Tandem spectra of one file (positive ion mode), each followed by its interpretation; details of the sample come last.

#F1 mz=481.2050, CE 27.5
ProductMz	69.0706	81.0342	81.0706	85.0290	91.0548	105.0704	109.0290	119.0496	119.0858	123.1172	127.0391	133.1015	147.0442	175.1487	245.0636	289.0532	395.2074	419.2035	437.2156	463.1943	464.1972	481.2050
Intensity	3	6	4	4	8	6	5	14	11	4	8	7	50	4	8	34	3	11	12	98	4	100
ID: Likely formula C22H34O10 ([M+Na]+, ion C22H34NaO10+).
Fragment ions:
481.2050 precursor
463.1943 C22H32NaO9+
437.2156 C21H34NaO8+
289.0532 C9H14NaO9+
245.0636 C8H14NaO7+
147.0442 C9H7O2+
133.1015 C10H13+
127.0391 C6H7O3+
123.1172 C9H15+
119.0858 C9H11+
119.0496 C8H7O+
109.0290 C6H5O2+
105.0704 C8H9+
91.0548 C7H7+
81.0706 C6H9+
81.0342 C5H5O+

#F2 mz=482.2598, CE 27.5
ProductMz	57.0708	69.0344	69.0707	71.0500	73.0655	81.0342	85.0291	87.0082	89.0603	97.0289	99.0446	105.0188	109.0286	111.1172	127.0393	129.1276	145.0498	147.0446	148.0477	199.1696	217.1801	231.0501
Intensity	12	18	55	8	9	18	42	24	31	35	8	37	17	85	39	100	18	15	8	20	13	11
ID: Likely formula C21H36O11 ([M+NH4]+, ion C21H40NO11+).
Fragment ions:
231.0501 C9H11O7+
217.1801 C12H25O3+
199.1696 C12H23O2+
147.0446 C9H7O2+
145.0498 C6H9O4+
129.1276 C8H17O+
127.0393 C6H7O3+
111.1172 C8H15+
109.0286 C6H5O2+
105.0188 C3H5O4+
99.0446 C5H7O2+
97.0289 C5H5O2+
89.0603 C4H9O2+
87.0082 C3H3O3+
85.0291 C4H5O2+
81.0342 C5H5O+
73.0655 C4H9O+
71.0500 C4H7O+
69.0707 C5H9+
69.0344 C4H5O+
57.0708 C4H9+

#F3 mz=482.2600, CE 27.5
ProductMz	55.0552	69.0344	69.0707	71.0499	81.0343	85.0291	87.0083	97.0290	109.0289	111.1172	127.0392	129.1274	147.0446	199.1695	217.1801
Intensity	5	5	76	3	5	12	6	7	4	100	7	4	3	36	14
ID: Likely formula C21H36O11 ([M+NH4]+, ion C21H40NO11+).
Fragment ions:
217.1801 C12H25O3+
199.1695 C12H23O2+
129.1274 C8H17O+
127.0392 C6H7O3+
111.1172 C8H15+
97.0290 C5H5O2+
87.0083 C3H3O3+
85.0291 C4H5O2+
81.0343 C5H5O+
69.0707 C5H9+
69.0344 C4H5O+
55.0552 C4H7+

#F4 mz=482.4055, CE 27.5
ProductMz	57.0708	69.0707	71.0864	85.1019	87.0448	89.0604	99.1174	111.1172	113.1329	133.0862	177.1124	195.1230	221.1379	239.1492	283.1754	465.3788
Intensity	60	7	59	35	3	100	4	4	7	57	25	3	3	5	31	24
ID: Likely formula C25H52O7 ([M+NH4]+, ion C25H56NO7+).
Candidates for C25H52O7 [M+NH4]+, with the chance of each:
CCCCCCCCCCCCCOCCOCCOCCOCCOCCOCCO: 0.30
CC(C)CCCCCCCCCCOCCOCCOCCOCCOCCOCCO: 0.10
not listed: 0.60
Fragment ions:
465.3788 C25H53O7+
283.1754 C12H27O7+
239.1492 C10H23O6+
113.1329 C8H17+
111.1172 C8H15+
99.1174 C7H15+
85.1019 C6H13+
71.0864 C5H11+
69.0707 C5H9+
57.0708 C4H9+

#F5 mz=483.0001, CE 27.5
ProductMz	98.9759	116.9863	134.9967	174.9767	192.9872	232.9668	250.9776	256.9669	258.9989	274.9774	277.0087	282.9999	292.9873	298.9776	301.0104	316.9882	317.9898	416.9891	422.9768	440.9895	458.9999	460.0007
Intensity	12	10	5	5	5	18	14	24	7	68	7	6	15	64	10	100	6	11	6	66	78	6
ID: No confident match or formula.

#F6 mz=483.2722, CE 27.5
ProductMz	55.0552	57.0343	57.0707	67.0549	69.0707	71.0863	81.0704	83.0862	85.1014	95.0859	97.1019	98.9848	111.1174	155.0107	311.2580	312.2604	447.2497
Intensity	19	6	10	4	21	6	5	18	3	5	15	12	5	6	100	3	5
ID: Likely formula C22H43O9P ([M+H]+, ion C22H44O9P+). Class: Glycerophospholipids.
Fragment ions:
311.2580 C19H35O3+
155.0107 C3H8O5P+
111.1174 C8H15+
98.9848 H4O4P+
97.1019 C7H13+
95.0859 C7H11+
83.0862 C6H11+
81.0704 C6H9+
71.0863 C5H11+
69.0707 C5H9+
57.0707 C4H9+
57.0343 C3H5O+
55.0552 C4H7+

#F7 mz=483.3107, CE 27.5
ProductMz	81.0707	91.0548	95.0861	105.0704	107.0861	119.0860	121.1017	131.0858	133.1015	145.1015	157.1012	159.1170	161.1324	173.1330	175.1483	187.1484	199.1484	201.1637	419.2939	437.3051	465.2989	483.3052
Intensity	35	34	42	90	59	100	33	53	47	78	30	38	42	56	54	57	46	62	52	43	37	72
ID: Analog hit: Alisol F 24-acetate | CC(=O)OC(C1CC(C)C2=C3CC(O)C4C5(C)CCC(=O)C(C)(C)C5CCC4(C)C3(C)CC2O1)C(C)(C)O | [M+H-H2O]+ | delta -30.0470 | -C2H6. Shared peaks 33, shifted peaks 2. Ion formula C30H43O5+. Treat the relationship as a lead only.
Fragment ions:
201.1637 C15H21+
199.1484 C15H19+
187.1484 C14H19+
175.1483 C13H19+
173.1330 C13H17+
161.1324 C12H17+
159.1170 C12H15+
157.1012 C12H13+
145.1015 C11H13+
133.1015 C10H13+
131.0858 C10H11+
121.1017 C9H13+
119.0860 C9H11+
107.0861 C8H11+
105.0704 C8H9+
95.0861 C7H11+
91.0548 C7H7+
81.0707 C6H9+

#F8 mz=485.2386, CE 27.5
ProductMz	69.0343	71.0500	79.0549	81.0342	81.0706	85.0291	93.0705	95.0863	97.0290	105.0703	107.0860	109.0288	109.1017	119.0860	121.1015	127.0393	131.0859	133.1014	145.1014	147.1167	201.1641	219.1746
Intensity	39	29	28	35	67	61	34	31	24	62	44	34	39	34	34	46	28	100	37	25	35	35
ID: Composition C24H37O10+; not identified further.
Fragment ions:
219.1746 C15H23O+
201.1641 C15H21+
147.1167 C11H15+
145.1014 C11H13+
133.1014 C10H13+
131.0859 C10H11+
127.0393 C6H7O3+
121.1015 C9H13+
119.0860 C9H11+
109.1017 C8H13+
109.0288 C6H5O2+
107.0860 C8H11+
105.0703 C8H9+
97.0290 C5H5O2+
95.0863 C7H11+
93.0705 C7H9+
85.0291 C4H5O2+
81.0706 C6H9+
81.0342 C5H5O+
79.0549 C6H7+
71.0500 C4H7O+
69.0343 C4H5O+

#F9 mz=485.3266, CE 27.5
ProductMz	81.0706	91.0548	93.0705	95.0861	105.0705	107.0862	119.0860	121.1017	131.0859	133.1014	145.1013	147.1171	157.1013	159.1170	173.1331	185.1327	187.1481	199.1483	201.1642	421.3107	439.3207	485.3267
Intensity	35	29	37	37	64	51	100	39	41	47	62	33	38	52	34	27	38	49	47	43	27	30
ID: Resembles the [M+H-H2O]+ spectrum of Asiatic Acid (CC1CCC2(C(=O)O)CCC3(C)C(=CCC4C5(C)CC(O)C(O)C(C)(CO)C5CCC43C)C2C1C, m/z 471.3469); the precursor differs by +O -H2. 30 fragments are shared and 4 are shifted. Ion formula C30H45O5+. Reads as CH2 oxidized to a carbonyl. The scaffold is a hypothesis.
Fragment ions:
485.3267 precursor
439.3207 C29H43O3+
421.3107 C29H41O2+
201.1642 C15H21+
199.1483 C15H19+
187.1481 C14H19+
173.1331 C13H17+
159.1170 C12H15+
157.1013 C12H13+
147.1171 C11H15+
145.1013 C11H13+
133.1014 C10H13+
131.0859 C10H11+
121.1017 C9H13+
119.0860 C9H11+
107.0862 C8H11+
105.0705 C8H9+
95.0861 C7H11+
93.0705 C7H9+
91.0548 C7H7+
81.0706 C6H9+

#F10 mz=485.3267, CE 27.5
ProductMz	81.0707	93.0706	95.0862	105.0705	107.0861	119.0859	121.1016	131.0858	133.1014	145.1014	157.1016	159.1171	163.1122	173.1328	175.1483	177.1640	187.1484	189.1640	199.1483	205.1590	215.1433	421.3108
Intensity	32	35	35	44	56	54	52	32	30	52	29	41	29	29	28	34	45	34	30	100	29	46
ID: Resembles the [M+H-H2O]+ spectrum of Asiatic Acid (CC1CCC2(C(=O)O)CCC3(C)C(=CCC4C5(C)CC(O)C(O)C(C)(CO)C5CCC43C)C2C1C, m/z 471.3469); the precursor differs by +O -H2. 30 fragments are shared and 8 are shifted. Ion formula C30H45O5+. Probably CH2 oxidized to a carbonyl; the site is not known. The link is tentative.
Fragment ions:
421.3108 C29H41O2+
215.1433 C15H19O+
205.1590 C14H21O+
199.1483 C15H19+
189.1640 C14H21+
187.1484 C14H19+
177.1640 C13H21+
175.1483 C13H19+
173.1328 C13H17+
163.1122 C11H15O+
159.1171 C12H15+
157.1016 C12H13+
145.1014 C11H13+
133.1014 C10H13+
131.0858 C10H11+
121.1016 C9H13+
119.0859 C9H11+
107.0861 C8H11+
105.0705 C8H9+
95.0862 C7H11+
93.0706 C7H9+
81.0707 C6H9+

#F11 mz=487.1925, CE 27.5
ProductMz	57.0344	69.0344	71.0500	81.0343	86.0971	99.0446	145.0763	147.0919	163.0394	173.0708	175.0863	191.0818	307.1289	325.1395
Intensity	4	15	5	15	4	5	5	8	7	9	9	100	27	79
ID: Composition C21H31N2O11+; not identified further.
Fragment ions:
325.1395 C15H21N2O6+
307.1289 C15H19N2O5+
191.0818 C10H11N2O2+
175.0863 C10H11N2O+
173.0708 C10H9N2O+
163.0394 C9H7O3+
147.0919 C9H11N2+
145.0763 C9H9N2+
99.0446 C5H7O2+
81.0343 C5H5O+
71.0500 C4H7O+
69.0344 C4H5O+

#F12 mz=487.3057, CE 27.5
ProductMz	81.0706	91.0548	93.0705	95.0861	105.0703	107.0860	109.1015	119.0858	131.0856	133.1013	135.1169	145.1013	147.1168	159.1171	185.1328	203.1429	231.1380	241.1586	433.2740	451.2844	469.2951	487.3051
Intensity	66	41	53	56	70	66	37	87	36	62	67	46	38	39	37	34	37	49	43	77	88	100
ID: Composition C29H43O6+; not identified further.
Fragment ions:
487.3051 precursor
469.2951 C29H41O5+
451.2844 C29H39O4+
433.2740 C29H37O3+
241.1586 C17H21O+
231.1380 C15H19O2+
203.1429 C14H19O+
185.1328 C14H17+
159.1171 C12H15+
147.1168 C11H15+
145.1013 C11H13+
135.1169 C10H15+
133.1013 C10H13+
131.0856 C10H11+
119.0858 C9H11+
109.1015 C8H13+
107.0860 C8H11+
105.0703 C8H9+
95.0861 C7H11+
93.0705 C7H9+
91.0548 C7H7+
81.0706 C6H9+

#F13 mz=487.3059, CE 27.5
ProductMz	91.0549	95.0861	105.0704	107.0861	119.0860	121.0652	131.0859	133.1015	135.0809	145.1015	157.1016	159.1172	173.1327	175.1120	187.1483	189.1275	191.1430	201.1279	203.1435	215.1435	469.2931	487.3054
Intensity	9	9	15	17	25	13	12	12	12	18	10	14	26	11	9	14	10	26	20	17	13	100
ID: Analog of Alisol C monoacetate (CC(=O)OC(CC(C)C1=C2CC(O)C3C4(C)CCC(=O)C(C)(C)C4CCC3(C)C2(C)CC1=O)C1OC1(C)C); mass difference -42.0470, -C3H6. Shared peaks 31, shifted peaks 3. So [M+H]+ of C29H42O6. The scaffold is a hypothesis.
Fragment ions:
487.3054 precursor
215.1435 C15H19O+
201.1279 C14H17O+
187.1483 C14H19+
175.1120 C12H15O+
173.1327 C13H17+
159.1172 C12H15+
157.1016 C12H13+
145.1015 C11H13+
135.0809 C9H11O+
133.1015 C10H13+
131.0859 C10H11+
121.0652 C8H9O+
119.0860 C9H11+
107.0861 C8H11+
105.0704 C8H9+
95.0861 C7H11+
91.0549 C7H7+

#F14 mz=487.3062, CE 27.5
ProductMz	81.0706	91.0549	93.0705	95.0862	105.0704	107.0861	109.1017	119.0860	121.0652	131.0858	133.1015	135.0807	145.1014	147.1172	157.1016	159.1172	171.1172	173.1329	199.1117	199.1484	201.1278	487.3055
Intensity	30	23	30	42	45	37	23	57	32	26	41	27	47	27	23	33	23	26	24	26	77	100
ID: Composition C29H43O6+; not identified further.
Fragment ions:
487.3055 precursor
201.1278 C14H17O+
199.1484 C15H19+
199.1117 C14H15O+
173.1329 C13H17+
171.1172 C13H15+
159.1172 C12H15+
157.1016 C12H13+
147.1172 C11H15+
145.1014 C11H13+
135.0807 C9H11O+
133.1015 C10H13+
131.0858 C10H11+
121.0652 C8H9O+
119.0860 C9H11+
109.1017 C8H13+
107.0861 C8H11+
105.0704 C8H9+
95.0862 C7H11+
93.0705 C7H9+
91.0549 C7H7+
81.0706 C6H9+

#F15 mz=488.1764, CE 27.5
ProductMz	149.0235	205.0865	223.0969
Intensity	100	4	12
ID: Likely formula C21H26O12 ([M+NH4]+, ion C21H30NO12+). Class: Carboxylic acids and derivatives.
Candidates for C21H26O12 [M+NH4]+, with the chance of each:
CCCCOC(=O)c1ccccc1C(=O)OC1OC(COC(=O)CC(=O)O)C(O)C(O)C1O (in silico): 0.17
not listed: 0.83
Fragment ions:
223.0969 C12H15O4+
149.0235 C8H5O3+

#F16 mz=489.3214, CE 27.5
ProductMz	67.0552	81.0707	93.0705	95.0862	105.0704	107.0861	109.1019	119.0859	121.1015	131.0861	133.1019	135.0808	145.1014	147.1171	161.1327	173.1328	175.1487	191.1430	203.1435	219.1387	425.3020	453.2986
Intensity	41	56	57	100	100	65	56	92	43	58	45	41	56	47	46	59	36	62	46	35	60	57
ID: Composition C29H45O6+; not identified further.
Fragment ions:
219.1387 C14H19O2+
203.1435 C14H19O+
191.1430 C13H19O+
175.1487 C13H19+
173.1328 C13H17+
161.1327 C12H17+
147.1171 C11H15+
145.1014 C11H13+
135.0808 C9H11O+
133.1019 C10H13+
131.0861 C10H11+
121.1015 C9H13+
119.0859 C9H11+
109.1019 C8H13+
107.0861 C8H11+
105.0704 C8H9+
95.0862 C7H11+
93.0705 C7H9+
81.0707 C6H9+
67.0552 C5H7+

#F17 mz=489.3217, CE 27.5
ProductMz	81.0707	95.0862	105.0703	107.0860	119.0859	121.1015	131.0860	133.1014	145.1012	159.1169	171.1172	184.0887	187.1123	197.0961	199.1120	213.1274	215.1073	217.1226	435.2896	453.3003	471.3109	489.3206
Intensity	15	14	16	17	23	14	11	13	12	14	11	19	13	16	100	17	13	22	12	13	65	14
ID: Ion formula probably C29H45O6+.
Fragment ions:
489.3206 precursor
471.3109 C29H43O5+
453.3003 C29H41O4+
435.2896 C29H39O3+
217.1226 C14H17O2+
215.1073 C14H15O2+
213.1274 C15H17O+
199.1120 C14H15O+
197.0961 C14H13O+
187.1123 C13H15O+
184.0887 C13H12O+•
171.1172 C13H15+
159.1169 C12H15+
145.1012 C11H13+
133.1014 C10H13+
131.0860 C10H11+
121.1015 C9H13+
119.0859 C9H11+
107.0860 C8H11+
105.0703 C8H9+
95.0862 C7H11+
81.0707 C6H9+

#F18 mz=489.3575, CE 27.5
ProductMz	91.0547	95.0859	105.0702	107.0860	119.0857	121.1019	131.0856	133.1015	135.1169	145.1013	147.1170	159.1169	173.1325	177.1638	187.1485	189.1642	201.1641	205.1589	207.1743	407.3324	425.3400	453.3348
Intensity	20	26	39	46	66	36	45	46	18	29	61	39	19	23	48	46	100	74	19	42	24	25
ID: [M+H]+ of C30H48O5: euscaphic acid, CC1CCC2(C(=O)O)CCC3(C)C(=CCC4C5(C)CC(O)C(O)C(C)(C)C5CCC43C)C2C1(C)O, or an isomer much like it.
Candidates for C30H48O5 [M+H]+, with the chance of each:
euscaphic acid, CC1CCC2(C(=O)O)CCC3(C)C(=CCC4C5(C)CC(O)C(O)C(C)(C)C5CCC43C)C2C1(C)O: 0.48
arjunic acid, CC1(C)CCC2(C(=O)O)CCC3(C)C(=CCC4C5(C)CC(O)C(O)C(C)(C)C5CCC43C)C2C1O: 0.07
CC(C(=O)O)C1(O)CCC2C3=CCC4C5(C)CC(O)C(O)C(C)(C)C5CCC4(C)C3(C)CCC21C: 0.04
CC1(C)CCC2(C(=O)O)CCC3(C)C(=CCC4C5(C)CC(O)C(O)C(C)(C)C5CCC43C)C2(O)C1: 0.04
not listed: 0.37
Fragment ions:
407.3324 C29H43O+
207.1743 C14H23O+
205.1589 C14H21O+
201.1641 C15H21+
189.1642 C14H21+
187.1485 C14H19+
177.1638 C13H21+
173.1325 C13H17+
159.1169 C12H15+
147.1170 C11H15+
145.1013 C11H13+
135.1169 C10H15+
133.1015 C10H13+
131.0856 C10H11+
121.1019 C9H13+
119.0857 C9H11+
107.0860 C8H11+
105.0702 C8H9+
95.0859 C7H11+
91.0547 C7H7+

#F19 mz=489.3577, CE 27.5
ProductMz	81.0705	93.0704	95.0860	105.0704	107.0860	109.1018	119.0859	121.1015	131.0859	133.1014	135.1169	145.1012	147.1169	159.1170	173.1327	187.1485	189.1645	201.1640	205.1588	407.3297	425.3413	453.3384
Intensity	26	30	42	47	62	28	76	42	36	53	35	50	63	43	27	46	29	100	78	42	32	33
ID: [M+H]+ of C30H48O5: euscaphic acid, CC1CCC2(C(=O)O)CCC3(C)C(=CCC4C5(C)CC(O)C(O)C(C)(C)C5CCC43C)C2C1(C)O, or an isomer much like it. Class: Prenol lipids.
Candidates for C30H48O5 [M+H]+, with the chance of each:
euscaphic acid, CC1CCC2(C(=O)O)CCC3(C)C(=CCC4C5(C)CC(O)C(O)C(C)(C)C5CCC43C)C2C1(C)O: 0.48
arjunic acid, CC1(C)CCC2(C(=O)O)CCC3(C)C(=CCC4C5(C)CC(O)C(O)C(C)(C)C5CCC43C)C2C1O: 0.07
CC(C(=O)O)C1(O)CCC2C3=CCC4C5(C)CC(O)C(O)C(C)(C)C5CCC4(C)C3(C)CCC21C: 0.04
CC1(C)CCC2(C(=O)O)CCC3(C)C(=CCC4C5(C)CC(O)C(O)C(C)(C)C5CCC43C)C2(O)C1: 0.04
not listed: 0.37
Fragment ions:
453.3384 C30H45O3+
425.3413 C29H45O2+
205.1588 C14H21O+
201.1640 C15H21+
189.1645 C14H21+
187.1485 C14H19+
173.1327 C13H17+
159.1170 C12H15+
147.1169 C11H15+
145.1012 C11H13+
135.1169 C10H15+
133.1014 C10H13+
131.0859 C10H11+
121.1015 C9H13+
119.0859 C9H11+
109.1018 C8H13+
107.0860 C8H11+
105.0704 C8H9+
95.0860 C7H11+
93.0704 C7H9+
81.0705 C6H9+

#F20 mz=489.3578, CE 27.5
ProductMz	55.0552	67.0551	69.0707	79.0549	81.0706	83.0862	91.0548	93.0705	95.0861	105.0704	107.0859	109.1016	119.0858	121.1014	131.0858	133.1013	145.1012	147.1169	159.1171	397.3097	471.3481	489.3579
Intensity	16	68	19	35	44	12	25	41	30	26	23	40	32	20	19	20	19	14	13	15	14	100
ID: Composition C30H49O5+; not identified further.
Fragment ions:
489.3579 precursor
471.3481 C30H47O4+
159.1171 C12H15+
147.1169 C11H15+
145.1012 C11H13+
133.1013 C10H13+
131.0858 C10H11+
121.1014 C9H13+
119.0858 C9H11+
109.1016 C8H13+
107.0859 C8H11+
105.0704 C8H9+
95.0861 C7H11+
93.0705 C7H9+
91.0548 C7H7+
83.0862 C6H11+
81.0706 C6H9+
79.0549 C6H7+
69.0707 C5H9+
67.0551 C5H7+
55.0552 C4H7+

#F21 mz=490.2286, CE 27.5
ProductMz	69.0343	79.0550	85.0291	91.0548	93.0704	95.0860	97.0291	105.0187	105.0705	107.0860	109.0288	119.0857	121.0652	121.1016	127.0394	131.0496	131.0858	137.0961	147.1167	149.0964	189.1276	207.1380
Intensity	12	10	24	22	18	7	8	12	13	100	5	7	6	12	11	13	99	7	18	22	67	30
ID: Likely formula C22H32O11 ([M+NH4]+, ion C22H36NO11+).
Fragment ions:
207.1380 C13H19O2+
189.1276 C13H17O+
149.0964 C10H13O+
147.1167 C11H15+
137.0961 C9H13O+
131.0858 C10H11+
131.0496 C9H7O+
127.0394 C6H7O3+
121.1016 C9H13+
121.0652 C8H9O+
119.0857 C9H11+
109.0288 C6H5O2+
107.0860 C8H11+
105.0705 C8H9+
105.0187 C3H5O4+
97.0291 C5H5O2+
95.0860 C7H11+
93.0704 C7H9+
91.0548 C7H7+
85.0291 C4H5O2+
79.0550 C6H7+
69.0343 C4H5O+

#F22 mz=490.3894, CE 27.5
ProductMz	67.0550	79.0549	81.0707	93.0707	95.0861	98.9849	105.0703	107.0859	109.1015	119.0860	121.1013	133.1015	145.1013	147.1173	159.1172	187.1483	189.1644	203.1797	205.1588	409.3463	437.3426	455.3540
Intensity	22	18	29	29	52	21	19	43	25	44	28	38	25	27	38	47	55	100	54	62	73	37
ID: Composition C30H52NO4+; not identified further.
Fragment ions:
455.3540 C30H47O3+
437.3426 C30H45O2+
409.3463 C29H45O+
205.1588 C14H21O+
203.1797 C15H23+
189.1644 C14H21+
187.1483 C14H19+
159.1172 C12H15+
147.1173 C11H15+
145.1013 C11H13+
133.1015 C10H13+
121.1013 C9H13+
119.0860 C9H11+
109.1015 C8H13+
107.0859 C8H11+
105.0703 C8H9+
95.0861 C7H11+
93.0707 C7H9+
81.0707 C6H9+
79.0549 C6H7+
67.0550 C5H7+

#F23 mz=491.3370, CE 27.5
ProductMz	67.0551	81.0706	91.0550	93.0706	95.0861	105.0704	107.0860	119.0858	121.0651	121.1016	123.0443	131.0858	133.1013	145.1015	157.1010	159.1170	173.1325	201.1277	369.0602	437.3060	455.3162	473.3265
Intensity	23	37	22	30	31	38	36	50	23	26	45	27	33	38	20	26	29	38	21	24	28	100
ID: Composition C29H47O6+; not identified further.
Fragment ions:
473.3265 C29H45O5+
455.3162 C29H43O4+
437.3060 C29H41O3+
201.1277 C14H17O+
173.1325 C13H17+
159.1170 C12H15+
157.1010 C12H13+
145.1015 C11H13+
133.1013 C10H13+
131.0858 C10H11+
123.0443 C7H7O2+
121.1016 C9H13+
121.0651 C8H9O+
119.0858 C9H11+
107.0860 C8H11+
105.0704 C8H9+
95.0861 C7H11+
93.0706 C7H9+
91.0550 C7H7+
81.0706 C6H9+
67.0551 C5H7+

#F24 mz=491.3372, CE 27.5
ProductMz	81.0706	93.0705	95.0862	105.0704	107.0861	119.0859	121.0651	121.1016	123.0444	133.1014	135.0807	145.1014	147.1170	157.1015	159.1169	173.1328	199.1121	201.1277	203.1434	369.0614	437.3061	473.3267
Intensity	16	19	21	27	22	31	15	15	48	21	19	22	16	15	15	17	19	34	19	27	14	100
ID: Composition C29H47O6+; not identified further.
Fragment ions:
473.3267 C29H45O5+
437.3061 C29H41O3+
203.1434 C14H19O+
201.1277 C14H17O+
199.1121 C14H15O+
173.1328 C13H17+
159.1169 C12H15+
157.1015 C12H13+
147.1170 C11H15+
145.1014 C11H13+
135.0807 C9H11O+
133.1014 C10H13+
123.0444 C7H7O2+
121.1016 C9H13+
121.0651 C8H9O+
119.0859 C9H11+
107.0861 C8H11+
105.0704 C8H9+
95.0862 C7H11+
93.0705 C7H9+
81.0706 C6H9+

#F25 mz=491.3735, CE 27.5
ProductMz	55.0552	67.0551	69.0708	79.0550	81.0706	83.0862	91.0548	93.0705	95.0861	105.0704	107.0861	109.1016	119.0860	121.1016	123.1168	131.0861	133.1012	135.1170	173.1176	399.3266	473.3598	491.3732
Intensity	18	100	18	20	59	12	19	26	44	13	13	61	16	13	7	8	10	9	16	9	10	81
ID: Composition C30H51O5+; not identified further.
Fragment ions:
491.3732 precursor
399.3266 C27H43O2+
173.1176 C9H17O3+
135.1170 C10H15+
133.1012 C10H13+
131.0861 C10H11+
123.1168 C9H15+
121.1016 C9H13+
119.0860 C9H11+
109.1016 C8H13+
107.0861 C8H11+
105.0704 C8H9+
95.0861 C7H11+
93.0705 C7H9+
91.0548 C7H7+
83.0862 C6H11+
81.0706 C6H9+
79.0550 C6H7+
69.0708 C5H9+
67.0551 C5H7+
55.0552 C4H7+

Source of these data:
Species named by the depositors: Perilla frutescens
MS platform: Q Exactive
Dataset: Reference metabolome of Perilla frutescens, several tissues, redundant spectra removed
